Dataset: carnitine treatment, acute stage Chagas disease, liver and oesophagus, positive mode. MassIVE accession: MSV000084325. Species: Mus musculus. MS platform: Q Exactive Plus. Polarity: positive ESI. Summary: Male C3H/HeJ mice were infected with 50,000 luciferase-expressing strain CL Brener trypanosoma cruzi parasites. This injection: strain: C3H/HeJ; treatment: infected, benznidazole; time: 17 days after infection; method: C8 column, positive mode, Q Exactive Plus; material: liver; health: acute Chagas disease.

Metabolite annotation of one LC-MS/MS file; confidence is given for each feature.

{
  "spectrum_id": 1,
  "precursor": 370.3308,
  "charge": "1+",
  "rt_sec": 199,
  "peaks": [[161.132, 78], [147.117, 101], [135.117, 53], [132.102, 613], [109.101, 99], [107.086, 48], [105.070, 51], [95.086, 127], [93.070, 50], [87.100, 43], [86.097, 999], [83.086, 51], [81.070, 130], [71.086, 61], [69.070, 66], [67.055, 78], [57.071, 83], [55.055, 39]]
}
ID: Ion C22H44NO3+, likely [M+H]+ of C22H43NO3; structure open.
Peak assignments: 57.071: C4H9+ | 67.055: C5H7+ | 69.070: C5H9+ | 71.086: C5H11+ | 81.070: C6H9+ | 83.086: C6H11+ | 86.097: C5H12N+ | 93.070: C7H9+ | 95.086: C7H11+ | 105.070: C8H9+ | 107.086: C8H11+ | 109.101: C8H13+ | 132.102: C6H14NO2+ | 135.117: C10H15+ | 147.117: C11H15+ | 161.132: C12H17+
Candidates for C22H43NO3 [M+H]+, with the chance of each: Leu-C16:0, CCCCCCCCCCCCCCCC(=O)NC(CC(C)C)C(=O)O, p=30% | N-Palmitoyl isoleucine, CCCCCCCCCCCCCCCC(=O)NC(C(=O)O)C(C)CC, p=9% | other, p=61%

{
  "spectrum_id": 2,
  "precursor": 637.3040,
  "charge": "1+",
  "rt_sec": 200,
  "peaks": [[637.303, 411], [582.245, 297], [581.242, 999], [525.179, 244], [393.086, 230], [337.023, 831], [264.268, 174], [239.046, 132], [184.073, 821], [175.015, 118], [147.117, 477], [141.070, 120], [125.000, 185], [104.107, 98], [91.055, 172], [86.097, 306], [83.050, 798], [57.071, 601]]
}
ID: Unassigned.

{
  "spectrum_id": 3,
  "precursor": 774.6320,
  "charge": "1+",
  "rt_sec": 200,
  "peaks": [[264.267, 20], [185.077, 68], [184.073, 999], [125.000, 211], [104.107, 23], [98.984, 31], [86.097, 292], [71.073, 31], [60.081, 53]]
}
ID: [M+H]+ of PC O-36:1, C44H88NO7P (rule-based lipid annotation).
Peak assignments: 60.081: C3H10N+ | 86.097: C5H12N+ | 125.000: C2H6O4P+ | 184.073: C5H15NO4P+
